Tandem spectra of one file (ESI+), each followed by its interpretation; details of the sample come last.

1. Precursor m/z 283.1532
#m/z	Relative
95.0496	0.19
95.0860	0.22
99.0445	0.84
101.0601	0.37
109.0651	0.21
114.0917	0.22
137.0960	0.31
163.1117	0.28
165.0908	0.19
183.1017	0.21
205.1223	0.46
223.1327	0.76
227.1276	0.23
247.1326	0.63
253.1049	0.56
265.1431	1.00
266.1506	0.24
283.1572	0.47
The ion is C15H23O5+. (p = 1.00). RT = 3.1 min.
Fragment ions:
- m/z 95.0496 C6H7O+ (loss of C9H16O4)
- m/z 95.0860 C7H11+ (loss of C8H12O5)
- m/z 99.0445 C5H7O2+ (loss of C10H16O3)
- m/z 101.0601 C5H9O2+ (loss of C10H14O3)
- m/z 109.0651 C7H9O+ (loss of C8H14O4)
- m/z 137.0960 C9H13O+ (loss of C6H10O4)
- m/z 163.1117 C11H15O+ (loss of C4H8O4)
- m/z 165.0908 C10H13O2+ (loss of C5H10O3)
- m/z 183.1017 C10H15O3+ (loss of C5H8O2)
- m/z 205.1223 C13H17O2+ (loss of C2H6O3)
- m/z 223.1327 C13H19O3+ (loss of C2H4O2)
- m/z 227.1276 C12H19O4+ (loss of C3H4O)
- m/z 247.1326 C15H19O3+ (loss of 2 H2O)
- m/z 265.1431 C15H21O4+ (loss of H2O)
- m/z 266.1506 C15H22O4+•
- m/z 283.1572 precursor

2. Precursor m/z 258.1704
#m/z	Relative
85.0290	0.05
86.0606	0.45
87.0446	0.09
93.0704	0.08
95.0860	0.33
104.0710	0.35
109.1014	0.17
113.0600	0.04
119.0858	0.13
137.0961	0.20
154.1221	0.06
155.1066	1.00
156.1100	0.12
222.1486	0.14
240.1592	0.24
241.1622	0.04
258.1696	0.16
Likely formula C13H23NO4 ([M+H]+, ion C13H24NO4+). (p = 0.89). RT = 3.1 min.
Fragment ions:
- m/z 85.0290 C4H5O2+ (loss of C9H19NO2)
- m/z 86.0606 C4H8NO+ (loss of C9H16O3)
- m/z 87.0446 C4H7O2+ (loss of C9H17NO2)
- m/z 93.0704 C7H9+ (loss of C6H15NO4)
- m/z 95.0860 C7H11+ (loss of C6H13NO4)
- m/z 104.0710 C4H10NO2+ (loss of C9H14O2)
- m/z 109.1014 C8H13+ (loss of C5H11NO4)
- m/z 113.0600 C6H9O2+ (loss of C7H15NO2)
- m/z 119.0858 C9H11+ (loss of C4H13NO4)
- m/z 137.0961 C9H13O+ (loss of C4H11NO3)
- m/z 154.1221 C9H16NO+ (loss of C4H8O3)
- m/z 155.1066 C9H15O2+ (loss of C4H9NO2)
- m/z 222.1486 C13H20NO2+ (loss of 2 H2O)
- m/z 240.1592 C13H22NO3+ (loss of H2O)
- m/z 258.1696 precursor

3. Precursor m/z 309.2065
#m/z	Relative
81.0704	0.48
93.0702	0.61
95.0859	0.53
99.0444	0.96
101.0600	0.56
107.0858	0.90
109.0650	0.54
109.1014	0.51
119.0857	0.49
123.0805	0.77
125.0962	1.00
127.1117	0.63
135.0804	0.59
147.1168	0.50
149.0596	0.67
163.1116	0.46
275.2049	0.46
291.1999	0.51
The ion is C18H29O4+. (p = 1.00). RT = 3.2 min.
Fragment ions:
- m/z 81.0704 C6H9+
- m/z 93.0702 C7H9+
- m/z 95.0859 C7H11+
- m/z 99.0444 C5H7O2+
- m/z 101.0600 C5H9O2+
- m/z 107.0858 C8H11+
- m/z 109.0650 C7H9O+
- m/z 109.1014 C8H13+
- m/z 119.0857 C9H11+ (loss of C9H18O4)
- m/z 123.0805 C8H11O+ (loss of C10H18O3)
- m/z 125.0962 C8H13O+ (loss of C10H16O3)
- m/z 127.1117 C8H15O+ (loss of C10H14O3)
- m/z 135.0804 C9H11O+ (loss of C9H18O3)
- m/z 147.1168 C11H15+ (loss of C7H14O4)
- m/z 149.0596 C9H9O2+ (loss of C9H20O2)
- m/z 163.1116 C11H15O+ (loss of C7H14O3)

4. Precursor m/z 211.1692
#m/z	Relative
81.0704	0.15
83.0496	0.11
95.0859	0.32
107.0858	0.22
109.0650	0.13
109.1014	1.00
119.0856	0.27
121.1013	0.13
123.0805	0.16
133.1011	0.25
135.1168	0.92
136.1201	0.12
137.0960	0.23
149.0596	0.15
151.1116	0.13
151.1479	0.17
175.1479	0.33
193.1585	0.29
The ion is C13H23O2+. (p = 1.00). RT = 3.2 min.
Fragment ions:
- m/z 81.0704 C6H9+ (loss of C7H14O2)
- m/z 83.0496 C5H7O+ (loss of C8H16O)
- m/z 95.0859 C7H11+ (loss of C6H12O2)
- m/z 107.0858 C8H11+ (loss of C5H12O2)
- m/z 109.0650 C7H9O+ (loss of C6H14O)
- m/z 109.1014 C8H13+ (loss of C5H10O2)
- m/z 121.1013 C9H13+ (loss of C4H10O2)
- m/z 123.0805 C8H11O+ (loss of C5H12O)
- m/z 135.1168 C10H15+ (loss of C3H8O2)
- m/z 137.0960 C9H13O+ (loss of C4H10O)
- m/z 151.1116 C10H15O+ (loss of C3H8O)
- m/z 151.1479 C11H19+ (loss of C2H4O2)
- m/z 175.1479 C13H19+ (loss of 2 H2O)
- m/z 193.1585 C13H21O+ (loss of H2O)

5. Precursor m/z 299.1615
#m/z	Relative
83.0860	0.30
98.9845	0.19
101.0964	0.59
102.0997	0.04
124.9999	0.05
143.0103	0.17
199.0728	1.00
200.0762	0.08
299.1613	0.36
Formula C12H27O6P, ion [M+H]+. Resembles Bis(2-butoxyethyl) hydrogen phosphate (O(CCCC)CCOP(=O)(O)OCCOCCCC) but not peak for peak; possibly an isomer. RT = 3.3 min.
Fragment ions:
- m/z 83.0860 C6H11+
- m/z 98.9845 H4O4P+
- m/z 101.0964 C6H13O+ (loss of C6H15O5P)
- m/z 143.0103 C2H8O5P+ (loss of C10H20O)
- m/z 199.0728 C6H16O5P+ (loss of C6H12O)
- m/z 299.1613 precursor

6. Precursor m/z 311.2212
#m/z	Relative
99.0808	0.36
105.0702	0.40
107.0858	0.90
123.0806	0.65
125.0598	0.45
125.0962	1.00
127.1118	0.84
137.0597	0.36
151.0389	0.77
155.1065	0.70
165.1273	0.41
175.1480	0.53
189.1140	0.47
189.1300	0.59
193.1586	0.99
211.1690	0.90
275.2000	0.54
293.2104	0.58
The ion is C18H31O4+. (p = 1.00). RT = 3.3 min.
Fragment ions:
- m/z 99.0808 C6H11O+
- m/z 105.0702 C8H9+
- m/z 107.0858 C8H11+
- m/z 123.0806 C8H11O+ (loss of C10H20O3)
- m/z 125.0598 C7H9O2+ (loss of C11H22O2)
- m/z 125.0962 C8H13O+ (loss of C10H18O3)
- m/z 127.1118 C8H15O+ (loss of C10H16O3)
- m/z 137.0597 C8H9O2+ (loss of C10H22O2)
- m/z 151.0389 C8H7O3+ (loss of C10H24O)
- m/z 155.1065 C9H15O2+ (loss of C9H16O2)
- m/z 165.1273 C11H17O+ (loss of C7H14O3)
- m/z 175.1480 C13H19+ (loss of C5H12O4)
- m/z 193.1586 C13H21O+ (loss of C5H10O3)
- m/z 211.1690 C13H23O2+ (loss of C5H8O2)
- m/z 275.2000 C18H27O2+ (loss of 2 H2O)
- m/z 293.2104 C18H29O3+ (loss of H2O)

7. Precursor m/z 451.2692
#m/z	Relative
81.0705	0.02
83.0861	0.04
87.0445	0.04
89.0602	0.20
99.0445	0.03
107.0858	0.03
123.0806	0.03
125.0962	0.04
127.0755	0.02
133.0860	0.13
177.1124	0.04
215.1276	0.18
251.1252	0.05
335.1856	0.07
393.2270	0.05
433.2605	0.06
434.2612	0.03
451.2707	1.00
Level 4: C25H38O7 | [M+H]+. RT = 3.4 min.
Fragment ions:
- m/z 81.0705 C6H9+
- m/z 83.0861 C6H11+
- m/z 87.0445 C4H7O2+
- m/z 99.0445 C5H7O2+
- m/z 107.0858 C8H11+
- m/z 123.0806 C8H11O+
- m/z 125.0962 C8H13O+
- m/z 127.0755 C7H11O2+
- m/z 215.1276 C11H19O4+
- m/z 335.1856 C19H27O5+ (loss of C6H12O2)
- m/z 393.2270 C22H33O6+ (loss of C3H6O)
- m/z 433.2605 C25H37O6+ (loss of H2O)
- m/z 451.2707 precursor

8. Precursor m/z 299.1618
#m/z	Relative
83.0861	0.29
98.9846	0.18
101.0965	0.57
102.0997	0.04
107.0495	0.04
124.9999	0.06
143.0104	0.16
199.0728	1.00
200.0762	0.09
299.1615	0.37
Formula C12H27O6P, ion [M+H]+. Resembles Bis(2-butoxyethyl) hydrogen phosphate (CCCCOCCOP(=O)(O)OCCOCCCC) but not peak for peak; possibly an isomer. RT = 3.4 min.
Fragment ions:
- m/z 83.0861 C6H11+
- m/z 98.9846 H4O4P+
- m/z 101.0965 C6H13O+ (loss of C6H15O5P)
- m/z 143.0104 C2H8O5P+ (loss of C10H20O)
- m/z 199.0728 C6H16O5P+ (loss of C6H12O)
- m/z 299.1615 precursor

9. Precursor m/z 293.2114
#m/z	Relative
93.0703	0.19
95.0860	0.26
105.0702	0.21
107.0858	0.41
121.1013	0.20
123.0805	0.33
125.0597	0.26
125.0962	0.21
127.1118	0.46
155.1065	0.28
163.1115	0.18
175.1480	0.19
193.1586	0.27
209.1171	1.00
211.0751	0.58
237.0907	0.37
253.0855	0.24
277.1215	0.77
The ion is C18H29O3+. (p = 0.99). RT = 3.4 min.
Fragment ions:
- m/z 93.0703 C7H9+
- m/z 95.0860 C7H11+ (loss of C11H18O3)
- m/z 105.0702 C8H9+ (loss of C10H20O3)
- m/z 107.0858 C8H11+ (loss of C10H18O3)
- m/z 121.1013 C9H13+ (loss of C9H16O3)
- m/z 123.0805 C8H11O+ (loss of C10H18O2)
- m/z 125.0597 C7H9O2+ (loss of C11H20O)
- m/z 125.0962 C8H13O+ (loss of C10H16O2)
- m/z 127.1118 C8H15O+ (loss of C10H14O2)
- m/z 155.1065 C9H15O2+ (loss of C9H14O)
- m/z 163.1115 C11H15O+ (loss of C7H14O2)
- m/z 175.1480 C13H19+ (loss of C5H10O3)
- m/z 193.1586 C13H21O+ (loss of C5H8O2)
- m/z 209.1171 C12H17O3+ (loss of C6H12)

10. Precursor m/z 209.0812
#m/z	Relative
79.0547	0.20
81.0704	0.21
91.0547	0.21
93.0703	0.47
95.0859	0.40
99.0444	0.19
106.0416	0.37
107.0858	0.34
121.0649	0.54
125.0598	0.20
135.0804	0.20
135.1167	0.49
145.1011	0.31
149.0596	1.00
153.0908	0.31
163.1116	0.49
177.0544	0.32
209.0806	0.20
The ion is C11H13O4+. (p = 1.00). RT = 3.4 min.
Fragment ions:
- m/z 79.0547 C6H7+ (loss of C5H6O4)
- m/z 81.0704 C6H9+ (loss of C5H4O4)
- m/z 91.0547 C7H7+ (loss of C4H6O4)
- m/z 93.0703 C7H9+ (loss of C4H4O4)
- m/z 95.0859 C7H11+ (loss of C4H2O4)
- m/z 99.0444 C5H7O2+ (loss of C6H6O2)
- m/z 106.0416 C7H6O+•
- m/z 107.0858 C8H11+ (loss of C3H2O4)
- m/z 121.0649 C8H9O+ (loss of C3H4O3)
- m/z 125.0598 C7H9O2+ (loss of C4H4O2)
- m/z 135.0804 C9H11O+ (loss of C2H2O3)
- m/z 149.0596 C9H9O2+ (loss of C2H4O2)
- m/z 153.0908 C9H13O2+ (loss of C2O2)
- m/z 177.0544 C10H9O3+ (loss of CH4O)
- m/z 209.0806 precursor

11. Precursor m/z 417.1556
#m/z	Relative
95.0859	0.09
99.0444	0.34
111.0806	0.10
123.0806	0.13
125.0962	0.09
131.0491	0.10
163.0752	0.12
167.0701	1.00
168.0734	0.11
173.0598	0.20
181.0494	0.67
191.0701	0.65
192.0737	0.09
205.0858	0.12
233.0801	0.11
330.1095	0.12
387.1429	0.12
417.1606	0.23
The ion is C22H25O8+. (p = 0.96). RT = 3.5 min.
Fragment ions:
- m/z 95.0859 C7H11+
- m/z 99.0444 C5H7O2+
- m/z 111.0806 C7H11O+
- m/z 123.0806 C8H11O+
- m/z 125.0962 C8H13O+
- m/z 131.0491 C9H7O+
- m/z 163.0752 C10H11O2+
- m/z 167.0701 C9H11O3+
- m/z 173.0598 C11H9O2+
- m/z 181.0494 C9H9O4+
- m/z 191.0701 C11H11O3+
- m/z 205.0858 C12H13O3+
- m/z 233.0801 C13H13O4+ (loss of C9H12O4)
- m/z 330.1095 C18H18O6+•
- m/z 387.1429 C21H23O7+ (loss of CH2O)

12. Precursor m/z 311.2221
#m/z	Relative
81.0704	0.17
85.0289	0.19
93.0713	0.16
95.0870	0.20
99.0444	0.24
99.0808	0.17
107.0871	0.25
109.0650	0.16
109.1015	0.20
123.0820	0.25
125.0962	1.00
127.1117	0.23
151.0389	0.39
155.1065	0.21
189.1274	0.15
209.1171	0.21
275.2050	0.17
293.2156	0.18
The ion is C18H31O4+. (p = 1.00). RT = 3.5 min.
Fragment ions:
- m/z 81.0704 C6H9+
- m/z 85.0289 C4H5O2+
- m/z 99.0444 C5H7O2+
- m/z 99.0808 C6H11O+
- m/z 109.0650 C7H9O+
- m/z 109.1015 C8H13+
- m/z 125.0962 C8H13O+ (loss of C10H18O3)
- m/z 127.1117 C8H15O+ (loss of C10H16O3)
- m/z 151.0389 C8H7O3+ (loss of C10H24O)
- m/z 155.1065 C9H15O2+ (loss of C9H16O2)
- m/z 209.1171 C12H17O3+ (loss of C6H14O)

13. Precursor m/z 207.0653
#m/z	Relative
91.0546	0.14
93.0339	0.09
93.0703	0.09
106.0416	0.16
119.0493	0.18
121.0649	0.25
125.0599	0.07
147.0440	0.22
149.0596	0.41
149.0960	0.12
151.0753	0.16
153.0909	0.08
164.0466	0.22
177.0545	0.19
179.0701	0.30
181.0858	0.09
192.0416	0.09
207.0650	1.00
The ion is C11H11O4+. (p = 1.00). RT = 3.6 min.
Fragment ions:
- m/z 91.0546 C7H7+ (loss of C4H4O4)
- m/z 93.0339 C6H5O+ (loss of C5H6O3)
- m/z 93.0703 C7H9+ (loss of C4H2O4)
- m/z 106.0416 C7H6O+•
- m/z 119.0493 C8H7O+ (loss of C3H4O3)
- m/z 121.0649 C8H9O+ (loss of C3H2O3)
- m/z 125.0599 C7H9O2+ (loss of C4H2O2)
- m/z 147.0440 C9H7O2+ (loss of C2H4O2)
- m/z 149.0596 C9H9O2+ (loss of C2H2O2)
- m/z 151.0753 C9H11O2+ (loss of C2O2)
- m/z 164.0466 C9H8O3+•
- m/z 177.0545 C10H9O3+ (loss of CH2O)
- m/z 179.0701 C10H11O3+ (loss of CO)
- m/z 192.0416 C10H8O4+•
- m/z 207.0650 precursor

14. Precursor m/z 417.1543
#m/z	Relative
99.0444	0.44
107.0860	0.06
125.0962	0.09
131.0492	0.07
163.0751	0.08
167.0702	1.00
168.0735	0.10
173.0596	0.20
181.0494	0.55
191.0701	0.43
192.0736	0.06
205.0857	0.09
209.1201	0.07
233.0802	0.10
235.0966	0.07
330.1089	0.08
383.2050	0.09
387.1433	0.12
The ion is C22H25O8+. (p = 0.96). RT = 3.6 min.
Fragment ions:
- m/z 99.0444 C5H7O2+
- m/z 107.0860 C8H11+
- m/z 125.0962 C8H13O+
- m/z 131.0492 C9H7O+
- m/z 163.0751 C10H11O2+
- m/z 167.0702 C9H11O3+
- m/z 173.0596 C11H9O2+
- m/z 181.0494 C9H9O4+
- m/z 191.0701 C11H11O3+
- m/z 205.0857 C12H13O3+
- m/z 233.0802 C13H13O4+ (loss of C9H12O4)
- m/z 235.0966 C13H15O4+ (loss of C9H10O4)
- m/z 387.1433 C21H23O7+ (loss of CH2O)

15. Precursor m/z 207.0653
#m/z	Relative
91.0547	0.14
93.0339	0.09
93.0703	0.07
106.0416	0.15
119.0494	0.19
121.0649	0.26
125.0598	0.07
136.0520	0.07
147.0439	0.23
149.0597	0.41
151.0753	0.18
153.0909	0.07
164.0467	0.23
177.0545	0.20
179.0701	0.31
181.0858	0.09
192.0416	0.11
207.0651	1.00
The ion is C11H11O4+. (p = 1.00). RT = 3.7 min.
Fragment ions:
- m/z 91.0547 C7H7+ (loss of C4H4O4)
- m/z 93.0339 C6H5O+ (loss of C5H6O3)
- m/z 93.0703 C7H9+ (loss of C4H2O4)
- m/z 106.0416 C7H6O+•
- m/z 119.0494 C8H7O+ (loss of C3H4O3)
- m/z 121.0649 C8H9O+ (loss of C3H2O3)
- m/z 125.0598 C7H9O2+ (loss of C4H2O2)
- m/z 136.0520 C8H8O2+•
- m/z 147.0439 C9H7O2+ (loss of C2H4O2)
- m/z 149.0597 C9H9O2+ (loss of C2H2O2)
- m/z 151.0753 C9H11O2+ (loss of C2O2)
- m/z 164.0467 C9H8O3+•
- m/z 177.0545 C10H9O3+ (loss of CH2O)
- m/z 179.0701 C10H11O3+ (loss of CO)
- m/z 192.0416 C10H8O4+•
- m/z 207.0651 precursor

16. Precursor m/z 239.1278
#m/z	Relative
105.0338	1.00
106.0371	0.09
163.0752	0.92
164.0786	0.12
Likely formula C13H18O4 ([M+H]+, ion C13H19O4+). Class: Benzene and substituted derivatives. (p = 0.97). RT = 3.7 min.
Fragment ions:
- m/z 105.0338 C7H5O+ (loss of C6H14O3)
- m/z 163.0752 C10H11O2+ (loss of C3H8O2)

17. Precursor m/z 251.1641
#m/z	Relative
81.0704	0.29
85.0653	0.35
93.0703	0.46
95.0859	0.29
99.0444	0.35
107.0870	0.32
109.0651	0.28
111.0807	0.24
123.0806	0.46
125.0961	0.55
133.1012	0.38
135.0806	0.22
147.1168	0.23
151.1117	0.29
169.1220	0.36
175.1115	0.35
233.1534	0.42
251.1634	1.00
Level 3: related to the [M+H-2H2O]+ ion of Dihydroartemisinin, CC1CCC2C(C)C(O)OC3OC4(C)CCC1C32OO4, with +H2 (+2.0157 Da). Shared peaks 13, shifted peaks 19. Ion formula C15H23O3+. Treat the relationship as a lead only. RT = 3.7 min.
Fragment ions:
- m/z 81.0704 C6H9+ (loss of C9H14O3)
- m/z 85.0653 C5H9O+ (loss of C10H14O2)
- m/z 93.0703 C7H9+ (loss of C8H14O3)
- m/z 95.0859 C7H11+ (loss of C8H12O3)
- m/z 109.0651 C7H9O+ (loss of C8H14O2)
- m/z 111.0807 C7H11O+ (loss of C8H12O2)
- m/z 123.0806 C8H11O+ (loss of C7H12O2)
- m/z 125.0961 C8H13O+ (loss of C7H10O2)
- m/z 135.0806 C9H11O+ (loss of C6H12O2)
- m/z 147.1168 C11H15+ (loss of C4H8O3)
- m/z 151.1117 C10H15O+ (loss of C5H8O2)
- m/z 175.1115 C12H15O+ (loss of C3H8O2)
- m/z 233.1534 C15H21O2+ (loss of H2O)
- m/z 251.1634 precursor

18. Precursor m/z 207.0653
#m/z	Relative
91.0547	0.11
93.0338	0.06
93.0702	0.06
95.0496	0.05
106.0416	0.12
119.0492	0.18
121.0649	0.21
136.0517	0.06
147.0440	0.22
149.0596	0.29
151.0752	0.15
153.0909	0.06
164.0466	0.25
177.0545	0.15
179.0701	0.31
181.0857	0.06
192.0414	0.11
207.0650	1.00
The ion is C11H11O4+. (p = 1.00). RT = 3.8 min.
Structure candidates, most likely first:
- 4-(hydroxymethyl)-5,7-dimethoxy-3H-2-benzofuran-1-one, COc1cc(OC)c2c(c1CO)COC2=O as [M+H-H2O]+ 0.07
- 5,7-dimethoxy-1-benzofuran-2-carbaldehyde, COc1cc(OC)c2oc(C=O)cc2c1 as [M+H]+ 0.04
- something else 0.89
Fragment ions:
- m/z 91.0547 C7H7+ (loss of C4H4O4)
- m/z 93.0338 C6H5O+ (loss of C5H6O3)
- m/z 93.0702 C7H9+ (loss of C4H2O4)
- m/z 95.0496 C6H7O+ (loss of C5H4O3)
- m/z 106.0416 C7H6O+•
- m/z 119.0492 C8H7O+ (loss of C3H4O3)
- m/z 121.0649 C8H9O+ (loss of C3H2O3)
- m/z 136.0517 C8H8O2+•
- m/z 147.0440 C9H7O2+ (loss of C2H4O2)
- m/z 149.0596 C9H9O2+ (loss of C2H2O2)
- m/z 151.0752 C9H11O2+ (loss of C2O2)
- m/z 164.0466 C9H8O3+•
- m/z 177.0545 C10H9O3+ (loss of CH2O)
- m/z 179.0701 C10H11O3+ (loss of CO)
- m/z 192.0414 C10H8O4+•
- m/z 207.0650 precursor

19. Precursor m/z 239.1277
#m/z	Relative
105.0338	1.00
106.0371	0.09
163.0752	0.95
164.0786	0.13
Likely formula C13H18O4 ([M+H]+, ion C13H19O4+). Class: Benzene and substituted derivatives. (p = 0.97). RT = 3.8 min.
Fragment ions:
- m/z 105.0338 C7H5O+ (loss of C6H14O3)
- m/z 163.0752 C10H11O2+ (loss of C3H8O2)

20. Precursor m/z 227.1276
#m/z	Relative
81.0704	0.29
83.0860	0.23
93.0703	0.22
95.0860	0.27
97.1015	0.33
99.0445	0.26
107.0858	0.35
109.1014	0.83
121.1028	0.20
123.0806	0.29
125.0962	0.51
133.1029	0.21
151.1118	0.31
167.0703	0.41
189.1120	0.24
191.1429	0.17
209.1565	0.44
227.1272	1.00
The ion is C12H19O4+. Possibly formed in the source. (p = 0.99). RT = 3.9 min.
Fragment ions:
- m/z 81.0704 C6H9+ (loss of C6H10O4)
- m/z 83.0860 C6H11+ (loss of C6H8O4)
- m/z 93.0703 C7H9+ (loss of C5H10O4)
- m/z 95.0860 C7H11+ (loss of C5H8O4)
- m/z 97.1015 C7H13+ (loss of C5H6O4)
- m/z 99.0445 C5H7O2+ (loss of C7H12O2)
- m/z 107.0858 C8H11+ (loss of C4H8O4)
- m/z 109.1014 C8H13+ (loss of C4H6O4)
- m/z 123.0806 C8H11O+ (loss of C4H8O3)
- m/z 125.0962 C8H13O+ (loss of C4H6O3)
- m/z 151.1118 C10H15O+ (loss of C2H4O3)
- m/z 167.0703 C9H11O3+ (loss of C3H8O)
- m/z 189.1120 C9H17O4+ (loss of C3H2)
- m/z 227.1272 precursor

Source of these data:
Listed for the study as a whole: Homo sapiens, environmental samples
Instrument: Orbitrap (Q-Exactive)
Study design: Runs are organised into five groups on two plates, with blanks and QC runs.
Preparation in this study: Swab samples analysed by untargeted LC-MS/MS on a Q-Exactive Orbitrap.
Material: swab
